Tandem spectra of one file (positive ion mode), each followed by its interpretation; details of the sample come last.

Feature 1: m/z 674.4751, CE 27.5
peak 91.9514 79
peak 184.0739 999 = C5H15NO4P+
Interpretation: Fragments are those of a phosphatidylcholine. Mass fits PC 28:2, C36H68NO8P, as [M+H]+. RT = 5.3 min

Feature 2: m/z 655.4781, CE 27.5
peak 86.0967 274 = C5H12N+
peak 91.9518 819
peak 146.9825 228 = C2H5NaO4P+
peak 183.2323 223
peak 220.2813 206
peak 280.2214 234
peak 472.4144 999
peak 507.8710 270
peak 596.4103 261 = C31H60NNaO6P+
peak 622.4299 195
Interpretation: [M+Na]+ of SM 29:1;O2, C34H69N2O6P. RT = 5.3 min

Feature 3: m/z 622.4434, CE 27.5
peak 78.9438 33
peak 86.0969 40
peak 91.9531 140
peak 117.1037 38
peak 124.8743 40
peak 184.0738 999 = C5H15NO4P+
peak 331.1978 46
peak 354.4031 40
peak 508.1086 58
peak 508.1839 62
Interpretation: Fragments are those of a phosphatidylcholine. Mass fits PC 24:0, C32H64NO8P, as [M+H]+. RT = 5.6 min

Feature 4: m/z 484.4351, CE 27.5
peak 60.0813 131 = C3H10N+
peak 85.0287 999 = C4H5O2+
peak 91.9527 103
peak 253.0589 46
peak 484.4365 555 = precursor
Interpretation: The ion is C29H58NO4+. Likely class: Fatty Acyls. RT = 5.6 min

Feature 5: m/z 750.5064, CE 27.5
peak 86.0967 40
peak 89.0599 31
peak 184.0739 999 = C5H15NO4P+
Interpretation: Fragments are those of a phosphatidylcholine. Mass fits PC 34:6, C42H72NO8P, as [M+H]+. RT = 5.8 min

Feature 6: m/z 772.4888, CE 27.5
peak 86.0967 260 = C5H12N+
peak 89.0599 268
peak 91.9514 227
peak 133.0867 118
peak 146.9824 429 = C2H5NaO4P+
peak 184.0739 999
peak 309.2807 214 = C20H37O2+
peak 313.1090 65 = C18H17O5+
peak 556.3424 69
peak 589.4195 413
Interpretation: The ion is C42H72NNaO8P+. This ion alone may not settle the call. RT = 5.8 min

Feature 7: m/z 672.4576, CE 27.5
peak 57.0704 33
peak 86.0967 244 = C5H12N+
peak 95.0859 39
peak 109.1015 36
peak 146.9822 999 = C2H5NaO4P+
peak 183.1750 39
peak 467.4111 300
peak 489.3926 315
peak 613.3856 92 = C31H59NaO8P+
peak 672.4568 41 = precursor
Interpretation: The ion is C34H68NNaO8P+. RT = 5.8 min

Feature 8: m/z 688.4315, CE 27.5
peak 86.0967 513 = C5H12N+
peak 91.9513 492
peak 162.9561 999 = C2H5KO4P+
peak 184.0749 132
peak 307.3057 131
peak 320.8320 118
peak 322.3028 149
peak 352.7133 132
peak 453.9643 133
peak 467.4085 129 = C29H55O4+
Interpretation: The ion is C34H68KNO8P+. This ion alone may not settle the call. RT = 5.8 min

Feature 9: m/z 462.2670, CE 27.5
peak 91.9511 167
peak 126.0224 882 = C2H8NO3S+
peak 159.1172 352 = C12H15+
peak 161.1329 319 = C12H17+
peak 199.1490 245 = C15H19+
peak 208.0643 353 = C7H14NO4S+
peak 213.1644 193 = C16H21+
peak 319.2425 428 = C24H31+
peak 337.2533 860 = C24H33O+
peak 462.2687 999 = precursor
Interpretation: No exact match. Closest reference: Taurodeoxycholic acid, CC(CCC(=O)NCCS(=O)(=O)O)C1CCC2C3CCC4CC(O)CCC4(C)C3CC(O)C12C ([M+H-2H2O]+ 464.2829), shifted by -2.0157 (-H2). That gives C26H40NO4S+. Treat the relationship as a lead only. RT = 5.9 min

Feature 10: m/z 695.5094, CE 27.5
peak 56.9381 47
peak 86.0967 239 = C5H12N+
peak 91.9543 32
peak 146.9823 168 = C2H5NaO4P+
peak 512.4457 999
peak 636.4387 273 = C34H64NNaO6P+
Interpretation: Likely formula C37H73N2O6P ([M+Na]+, ion C37H73N2NaO6P+). Likely class: Sphingolipids. RT = 5.9 min

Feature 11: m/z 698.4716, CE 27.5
peak 86.0967 272 = C5H12N+
peak 95.0861 41 = C7H11+
peak 109.1023 38
peak 146.9822 999 = C2H5NaO4P+
peak 309.2794 31
peak 493.4271 261
peak 515.4092 401
peak 639.4043 97 = C33H61NaO8P+
peak 698.4710 33 = precursor
Interpretation: [M+Na]+ of PC 28:1, C36H70NO8P. RT = 6.0 min

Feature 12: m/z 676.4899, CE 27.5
peak 86.0967 35
peak 184.0741 999 = C5H15NO4P+
Interpretation: [M+H]+ of PC 28:1, C36H70NO8P. RT = 6.0 min

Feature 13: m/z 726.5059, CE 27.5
peak 86.0967 39
peak 184.0740 999 = C5H15NO4P+
Interpretation: Likely formula C40H72NO8P ([M+H]+, ion C40H73NO8P+). RT = 6.0 min

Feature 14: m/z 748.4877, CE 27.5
peak 86.0967 404 = C5H12N+
peak 89.0600 453
peak 91.9487 468
peak 91.9549 347
peak 95.0857 268 = C7H11+
peak 133.0859 235
peak 146.9822 850 = C2H5NaO4P+
peak 184.0737 999
peak 309.2799 498
peak 565.4258 971
Interpretation: The ion is C40H72NNaO8P+. Likely class: Glycerophospholipids. RT = 6.1 min

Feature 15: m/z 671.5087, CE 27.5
peak 54.0723 42
peak 86.0968 492 = C5H12N+
peak 91.9537 194
peak 146.9821 659 = C2H5NaO4P+
peak 338.9850 64
peak 466.4593 83
peak 488.4452 999
peak 492.1398 69
peak 612.4376 565 = C32H64NNaO6P+
Interpretation: Likely formula C35H73N2O6P ([M+Na]+, ion C35H73N2NaO6P+). RT = 6.2 min

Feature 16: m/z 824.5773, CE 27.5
peak 89.0600 172
peak 91.9485 117
peak 91.9545 86
peak 133.0862 95
peak 146.9827 57 = C2H5NaO4P+
peak 184.0739 999
peak 309.2792 70
peak 641.5193 110
peak 727.7401 56
peak 794.1541 52
Interpretation: The ion is C44H84NNaO9P+. This ion alone may not settle the call. RT = 6.2 min

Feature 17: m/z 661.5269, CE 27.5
peak 86.0967 33
peak 184.0739 999 = C5H15NO4P+
Interpretation: Likely formula C36H73N2O6P ([M+H]+, ion C36H74N2O6P+). RT = 6.3 min

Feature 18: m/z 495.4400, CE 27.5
peak 57.0704 999 = C4H9+
peak 71.0858 679 = C5H11+
peak 81.0702 322 = C6H9+
peak 83.0858 335 = C6H11+
peak 85.1015 491 = C6H13+
peak 91.9518 258
peak 95.0859 866 = C7H11+
peak 109.1016 621 = C8H13+
peak 183.1754 281 = C12H23O+
peak 495.4406 491 = precursor
Interpretation: The ion is C31H59O4+. RT = 6.3 min

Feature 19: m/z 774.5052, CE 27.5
peak 86.0966 60 = C5H12N+
peak 89.0598 76
peak 91.9490 40
peak 133.0865 50
peak 146.9822 57
peak 184.0739 999 = C5H15NO4P+
peak 309.2790 54 = C20H37O2+
peak 591.4409 77
Interpretation: Likely formula C44H72NO8P ([M+H]+, ion C44H73NO8P+). RT = 6.4 min

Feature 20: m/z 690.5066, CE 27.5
peak 86.0967 39
peak 91.9512 64
peak 184.0739 999 = C5H15NO4P+
Interpretation: [M+H]+ of PC 29:1, C37H72NO8P (rule-based lipid annotation). RT = 6.5 min

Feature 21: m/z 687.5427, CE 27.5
peak 88.8601 45
peak 91.9536 103
peak 145.1352 43 = C7H17N2O+
peak 172.8505 44
peak 177.1592 46 = C8H21N2O2+
peak 184.0740 999 = C5H15NO4P+
peak 257.9859 49
peak 273.2000 44
peak 399.6631 52
peak 407.9654 48
Interpretation: [M+H]+ of SM 33:2;O2, C38H75N2O6P (rule-based lipid annotation). RT = 6.6 min

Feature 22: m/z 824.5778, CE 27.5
peak 89.0602 96
peak 91.9524 165
peak 133.0854 51
peak 184.0738 999
peak 309.2809 96 = C20H37O2+
peak 390.4556 49
peak 641.5114 155
peak 697.5684 55
peak 765.5059 56 = C41H75NaO9P+
Interpretation: The ion is C44H84NNaO9P+. This ion alone may not settle the call. RT = 6.7 min

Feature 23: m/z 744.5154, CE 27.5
peak 86.0970 664 = C5H12N+
peak 91.9495 600
peak 146.9826 999 = C2H5NaO4P+
peak 184.0749 934
peak 229.2623 246
peak 282.9285 231
peak 377.2690 269
peak 448.0529 240
peak 561.4514 963
peak 685.4411 459 = C35H67NaO9P+
Interpretation: The ion is C38H76NNaO9P+. This ion alone may not settle the call. RT = 6.9 min

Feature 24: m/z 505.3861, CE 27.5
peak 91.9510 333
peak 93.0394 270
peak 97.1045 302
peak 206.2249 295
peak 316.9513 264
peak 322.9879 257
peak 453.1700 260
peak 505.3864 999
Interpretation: Unknown. RT = 6.9 min

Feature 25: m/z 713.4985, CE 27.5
peak 86.0967 606 = C5H12N+
peak 89.0604 91
peak 91.9482 123
peak 91.9541 169
peak 162.9561 999 = C2H5KO4P+
peak 184.0747 142
peak 309.2813 108 = C20H37O2+
peak 530.4380 93
peak 589.6398 83
peak 654.4284 319 = C34H66KNO6P+
Interpretation: The ion is C37H75KN2O6P+. This ion alone may not settle the call. RT = 6.9 min

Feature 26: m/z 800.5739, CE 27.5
peak 71.0732 31
peak 71.0858 37
peak 86.0967 440 = C5H12N+
peak 95.0861 34
peak 146.9823 793
peak 184.0739 599 = C5H15NO4P+
peak 309.2794 47 = C20H37O2+
peak 595.4744 150
peak 617.4557 999 = C34H66O7P+
peak 741.4479 98
Interpretation: The ion is C44H83NO9P+. RT = 6.9 min

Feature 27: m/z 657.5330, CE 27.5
peak 86.0971 42 = C5H12N+
peak 91.9496 94
peak 184.0740 999 = C5H15NO4P+
peak 203.9329 32
peak 264.2710 47 = C18H34N+
peak 425.4951 31
peak 474.4705 31
Interpretation: Likely formula C37H75N2O6P ([M+H-H2O]+, ion C37H74N2O5P+). Likely class: Sphingolipids. RT = 7.0 min

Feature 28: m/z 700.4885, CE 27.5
peak 57.0704 34
peak 71.0857 34
peak 86.0967 260 = C5H12N+
peak 95.0859 38
peak 146.9822 999 = C2H5NaO4P+
peak 495.4422 288
peak 517.4241 306
peak 641.4182 80 = C33H63NaO8P+
peak 700.4898 34 = precursor
Interpretation: [M+Na]+ of PC 28:0, C36H72NO8P. RT = 7.2 min

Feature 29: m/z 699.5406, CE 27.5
peak 86.0968 223 = C5H12N+
peak 91.9480 96
peak 91.9533 150
peak 146.9821 627 = C2H5NaO4P+
peak 309.2796 121
peak 310.2838 102
peak 494.4939 75 = C32H64NO2+
peak 516.4052 82
peak 516.4776 999
peak 640.4665 490 = C34H68NNaO6P+
Interpretation: [M+Na]+ of SM 32:0;O2, C37H77N2O6P. RT = 7.4 min

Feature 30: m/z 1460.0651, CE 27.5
peak 100.9344 36
peak 125.0003 52 = C2H6O4P+
peak 184.0740 999 = C5H15NO4P+
peak 475.2873 34
Interpretation: [2M+H]+ of PC 32:2, C40H76NO8P. This ion alone may not settle the call. RT = 7.7 min

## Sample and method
Sample origin: Mus musculus
MS platform: Thermo Q Exactive Orbitrap
Study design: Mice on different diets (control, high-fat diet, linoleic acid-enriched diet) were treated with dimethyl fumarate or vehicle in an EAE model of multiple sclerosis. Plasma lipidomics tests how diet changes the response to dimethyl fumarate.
Material: blood plasma
Medium: linoleic acid-enriched diet
Treatment: vehicle
Run details: sample source: Plasma; diet: LA
Project: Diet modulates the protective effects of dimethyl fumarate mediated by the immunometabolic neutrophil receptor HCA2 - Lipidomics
